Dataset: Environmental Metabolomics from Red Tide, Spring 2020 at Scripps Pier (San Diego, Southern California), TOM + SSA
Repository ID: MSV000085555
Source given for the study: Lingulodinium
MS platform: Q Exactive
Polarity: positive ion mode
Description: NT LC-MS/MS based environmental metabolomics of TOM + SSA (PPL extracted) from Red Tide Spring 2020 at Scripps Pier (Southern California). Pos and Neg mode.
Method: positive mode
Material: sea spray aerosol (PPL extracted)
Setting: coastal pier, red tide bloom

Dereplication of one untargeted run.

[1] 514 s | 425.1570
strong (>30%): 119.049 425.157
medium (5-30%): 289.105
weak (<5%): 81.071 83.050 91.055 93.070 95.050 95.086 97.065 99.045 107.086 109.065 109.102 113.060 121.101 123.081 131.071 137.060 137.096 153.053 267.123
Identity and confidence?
Ion C22H26NaO7+, likely [M+Na]+ of C22H26O7; structure open. Class: Benzene and substituted derivatives. Estimated probability 0.94.
Peak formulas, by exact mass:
- m/z 81.071 C6H9+
- m/z 91.055 C7H7+
- m/z 95.050 C6H7O+
- m/z 95.086 C7H11+
- m/z 107.086 C8H11+
- m/z 109.065 C7H9O+
- m/z 113.060 C6H9O2+
- m/z 119.049 C8H7O+
- m/z 289.105 C14H18NaO5+
- m/z 425.157 C22H26NaO7+ precursor

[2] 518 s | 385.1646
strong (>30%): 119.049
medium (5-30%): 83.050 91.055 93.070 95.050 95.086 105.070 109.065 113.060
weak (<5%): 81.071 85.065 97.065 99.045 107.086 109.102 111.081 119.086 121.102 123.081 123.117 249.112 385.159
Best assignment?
Ion formula C22H25O6+; adduct and structure open. Estimated probability 0.98.
Peak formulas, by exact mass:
- m/z 81.071 C6H9+
- m/z 83.050 C5H7O+
- m/z 91.055 C7H7+
- m/z 93.070 C7H9+
- m/z 95.050 C6H7O+
- m/z 95.086 C7H11+
- m/z 105.070 C8H9+
- m/z 107.086 C8H11+
- m/z 109.065 C7H9O+
- m/z 109.102 C8H13+
- m/z 113.060 C6H9O2+
- m/z 119.049 C8H7O+
- m/z 119.086 C9H11+

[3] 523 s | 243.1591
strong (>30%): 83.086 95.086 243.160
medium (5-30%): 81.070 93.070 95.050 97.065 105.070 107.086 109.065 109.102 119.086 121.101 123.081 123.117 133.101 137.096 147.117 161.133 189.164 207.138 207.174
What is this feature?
Ion formula C13H23O4+; adduct and structure open. Estimated probability 1.00.
Peak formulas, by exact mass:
- m/z 81.070 C6H9+
- m/z 83.086 C6H11+
- m/z 93.070 C7H9+
- m/z 95.050 C6H7O+
- m/z 95.086 C7H11+
- m/z 97.065 C6H9O+
- m/z 105.070 C8H9+
- m/z 107.086 C8H11+
- m/z 109.065 C7H9O+
- m/z 109.102 C8H13+
- m/z 119.086 C9H11+
- m/z 123.117 C9H15+
- m/z 147.117 C11H15+ (C2H8O4 lost)
- m/z 161.133 C12H17+ (CH6O4 lost)
- m/z 207.138 C13H19O2+ (2 H2O lost)
- m/z 243.160 C13H23O4+ precursor

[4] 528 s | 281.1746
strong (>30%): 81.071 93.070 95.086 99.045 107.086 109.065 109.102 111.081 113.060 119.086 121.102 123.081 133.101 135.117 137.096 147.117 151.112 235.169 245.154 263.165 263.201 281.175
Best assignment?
Level 3: related to the [M+H]+ ion of Walleminone, C=C1CC(O)C(O)C(C)C(=O)CC2C1CC2(C)C, with +CO (+27.9949 Da). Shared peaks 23, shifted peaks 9. Ion C16H25O4+, neutral C16H24O4. Treat the relationship as a lead only.
Peak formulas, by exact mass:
- m/z 81.071 C6H9+
- m/z 93.070 C7H9+
- m/z 95.086 C7H11+
- m/z 99.045 C5H7O2+
- m/z 107.086 C8H11+
- m/z 109.065 C7H9O+
- m/z 109.102 C8H13+
- m/z 111.081 C7H11O+
- m/z 113.060 C6H9O2+
- m/z 119.086 C9H11+
- m/z 135.117 C10H15+
- m/z 147.117 C11H15+
- m/z 151.112 C10H15O+
- m/z 235.169 C15H23O2+ (CH2O2 lost)
- m/z 245.154 C16H21O2+ (2 H2O lost)
- m/z 263.165 C16H23O3+ (H2O lost)
- m/z 281.175 C16H25O4+ precursor

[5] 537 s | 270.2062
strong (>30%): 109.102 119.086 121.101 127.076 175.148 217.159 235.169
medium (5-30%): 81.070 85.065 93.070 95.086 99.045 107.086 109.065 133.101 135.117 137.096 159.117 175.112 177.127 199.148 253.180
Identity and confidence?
Ion C15H28NO3+, likely [M+NH4]+ of C15H24O3; structure open. Estimated probability 0.98.
Peak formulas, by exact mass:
- m/z 81.070 C6H9+
- m/z 85.065 C5H9O+
- m/z 93.070 C7H9+
- m/z 95.086 C7H11+
- m/z 99.045 C5H7O2+
- m/z 107.086 C8H11+
- m/z 109.065 C7H9O+
- m/z 109.102 C8H13+
- m/z 119.086 C9H11+
- m/z 127.076 C7H11O2+
- m/z 135.117 C10H15+
- m/z 159.117 C12H15+
- m/z 175.112 C12H15O+ (C3H13NO2 lost)
- m/z 175.148 C13H19+ (C2H9NO3 lost)
- m/z 177.127 C12H17O+ (C3H11NO2 lost)
- m/z 199.148 C15H19+ (H9NO3 lost)
- m/z 217.159 C15H21O+ (2 H2O + NH3 lost)
- m/z 235.169 C15H23O2+ (H2O + NH3 lost)
- m/z 253.180 C15H25O3+ (NH3 lost)

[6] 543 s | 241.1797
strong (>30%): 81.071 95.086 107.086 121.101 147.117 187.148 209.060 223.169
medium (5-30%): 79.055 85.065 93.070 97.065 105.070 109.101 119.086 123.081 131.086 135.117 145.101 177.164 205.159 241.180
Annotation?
Ion formula C14H25O3+; adduct and structure open. Estimated probability 0.98.
Peak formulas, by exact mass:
- m/z 79.055 C6H7+
- m/z 81.071 C6H9+
- m/z 85.065 C5H9O+
- m/z 93.070 C7H9+
- m/z 95.086 C7H11+
- m/z 97.065 C6H9O+
- m/z 105.070 C8H9+
- m/z 107.086 C8H11+
- m/z 109.101 C8H13+
- m/z 119.086 C9H11+
- m/z 131.086 C10H11+
- m/z 135.117 C10H15+
- m/z 145.101 C11H13+ (C3H12O3 lost)
- m/z 147.117 C11H15+ (C3H10O3 lost)
- m/z 177.164 C13H21+ (CH2O2 + H2O lost)
- m/z 187.148 C14H19+ (3 H2O lost)
- m/z 205.159 C14H21O+ (2 H2O lost)
- m/z 223.169 C14H23O2+ (H2O lost)
- m/z 241.180 C14H25O3+ precursor

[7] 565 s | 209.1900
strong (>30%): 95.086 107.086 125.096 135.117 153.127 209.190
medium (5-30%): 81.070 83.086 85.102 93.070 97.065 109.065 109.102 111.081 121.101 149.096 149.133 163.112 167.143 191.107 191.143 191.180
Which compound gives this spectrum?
Ion formula C14H25O+; adduct and structure open. Estimated probability 1.00.
Peak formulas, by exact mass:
- m/z 81.070 C6H9+
- m/z 83.086 C6H11+
- m/z 85.102 C6H13+
- m/z 93.070 C7H9+
- m/z 95.086 C7H11+
- m/z 97.065 C6H9O+
- m/z 107.086 C8H11+
- m/z 109.065 C7H9O+
- m/z 109.102 C8H13+
- m/z 111.081 C7H11O+ (C7H14 lost)
- m/z 125.096 C8H13O+ (C6H12 lost)
- m/z 135.117 C10H15+ (C4H10O lost)
- m/z 149.133 C11H17+ (C3H8O lost)
- m/z 153.127 C10H17O+ (C4H8 lost)
- m/z 167.143 C11H19O+ (C3H6 lost)
- m/z 191.180 C14H23+ (H2O lost)
- m/z 209.190 C14H25O+ precursor

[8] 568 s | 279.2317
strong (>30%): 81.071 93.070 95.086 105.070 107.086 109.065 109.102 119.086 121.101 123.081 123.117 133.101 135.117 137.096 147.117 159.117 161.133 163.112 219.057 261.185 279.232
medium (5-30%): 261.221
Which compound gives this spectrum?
Ion formula C18H31O2+; adduct and structure open. Estimated probability 1.00.
Peak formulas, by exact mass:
- m/z 81.071 C6H9+
- m/z 93.070 C7H9+
- m/z 95.086 C7H11+
- m/z 105.070 C8H9+
- m/z 107.086 C8H11+
- m/z 109.065 C7H9O+
- m/z 109.102 C8H13+
- m/z 119.086 C9H11+
- m/z 123.117 C9H15+
- m/z 135.117 C10H15+
- m/z 147.117 C11H15+
- m/z 161.133 C12H17+
- m/z 163.112 C11H15O+
- m/z 279.232 C18H31O2+ precursor

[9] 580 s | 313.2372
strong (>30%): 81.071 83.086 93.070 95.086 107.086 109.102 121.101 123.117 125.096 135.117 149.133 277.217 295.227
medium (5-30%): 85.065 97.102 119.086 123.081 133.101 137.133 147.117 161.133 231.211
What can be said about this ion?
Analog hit: FA 18:2;O3 | [M+H-H2O]+ | delta +2.0157 | +H2. (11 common, 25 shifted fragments) That gives C18H33O4+. Reads as two more hydrogens (a reduced form). Treat the relationship as a lead only.
Peak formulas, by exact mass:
- m/z 81.071 C6H9+
- m/z 83.086 C6H11+
- m/z 85.065 C5H9O+
- m/z 93.070 C7H9+
- m/z 95.086 C7H11+
- m/z 97.102 C7H13+
- m/z 107.086 C8H11+
- m/z 109.102 C8H13+
- m/z 119.086 C9H11+
- m/z 123.117 C9H15+
- m/z 125.096 C8H13O+
- m/z 135.117 C10H15+
- m/z 137.133 C10H17+
- m/z 147.117 C11H15+
- m/z 149.133 C11H17+
- m/z 161.133 C12H17+
- m/z 231.211 C17H27+ (CH6O4 lost)
- m/z 277.217 C18H29O2+ (2 H2O lost)
- m/z 295.227 C18H31O3+ (H2O lost)

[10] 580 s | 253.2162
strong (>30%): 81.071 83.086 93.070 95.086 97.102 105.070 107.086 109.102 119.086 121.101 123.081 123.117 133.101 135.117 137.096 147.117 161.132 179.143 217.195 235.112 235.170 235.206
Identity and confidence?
Ion formula C16H29O2+; adduct and structure open. Estimated probability 1.00.
Peak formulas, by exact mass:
- m/z 81.071 C6H9+
- m/z 83.086 C6H11+
- m/z 93.070 C7H9+
- m/z 95.086 C7H11+
- m/z 97.102 C7H13+
- m/z 105.070 C8H9+
- m/z 107.086 C8H11+
- m/z 109.102 C8H13+
- m/z 119.086 C9H11+
- m/z 123.117 C9H15+
- m/z 135.117 C10H15+
- m/z 179.143 C12H19O+ (C4H10O lost)
- m/z 217.195 C16H25+ (2 H2O lost)
- m/z 235.206 C16H27O+ (H2O lost)

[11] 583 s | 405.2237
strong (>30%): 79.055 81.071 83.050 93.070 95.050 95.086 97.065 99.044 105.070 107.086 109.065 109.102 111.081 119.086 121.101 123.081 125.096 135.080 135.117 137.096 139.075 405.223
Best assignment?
Tentative composition C21H34NaO6+. Another ion of the same compound would help confirm this. Estimated probability 0.66.
Peak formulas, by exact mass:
- m/z 79.055 C6H7+
- m/z 81.071 C6H9+
- m/z 83.050 C5H7O+
- m/z 93.070 C7H9+
- m/z 95.050 C6H7O+
- m/z 95.086 C7H11+
- m/z 97.065 C6H9O+
- m/z 99.044 C5H7O2+
- m/z 105.070 C8H9+
- m/z 107.086 C8H11+
- m/z 109.065 C7H9O+
- m/z 109.102 C8H13+
- m/z 111.081 C7H11O+
- m/z 119.086 C9H11+
- m/z 125.096 C8H13O+
- m/z 135.117 C10H15+
- m/z 139.075 C8H11O2+
- m/z 405.223 C21H34NaO6+ precursor

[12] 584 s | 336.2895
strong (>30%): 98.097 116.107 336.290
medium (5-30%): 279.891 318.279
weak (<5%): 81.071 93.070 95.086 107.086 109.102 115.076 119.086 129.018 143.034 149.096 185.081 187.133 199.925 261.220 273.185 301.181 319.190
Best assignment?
Ion C21H38NO2+, likely [M+H]+ of C21H37NO2; structure open. Estimated probability 0.94.
Peak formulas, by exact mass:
- m/z 81.071 C6H9+
- m/z 95.086 C7H11+
- m/z 98.097 C6H12N+
- m/z 109.102 C8H13+
- m/z 116.107 C6H14NO+
- m/z 318.279 C21H36NO+ (H2O lost)
- m/z 336.290 C21H38NO2+ precursor
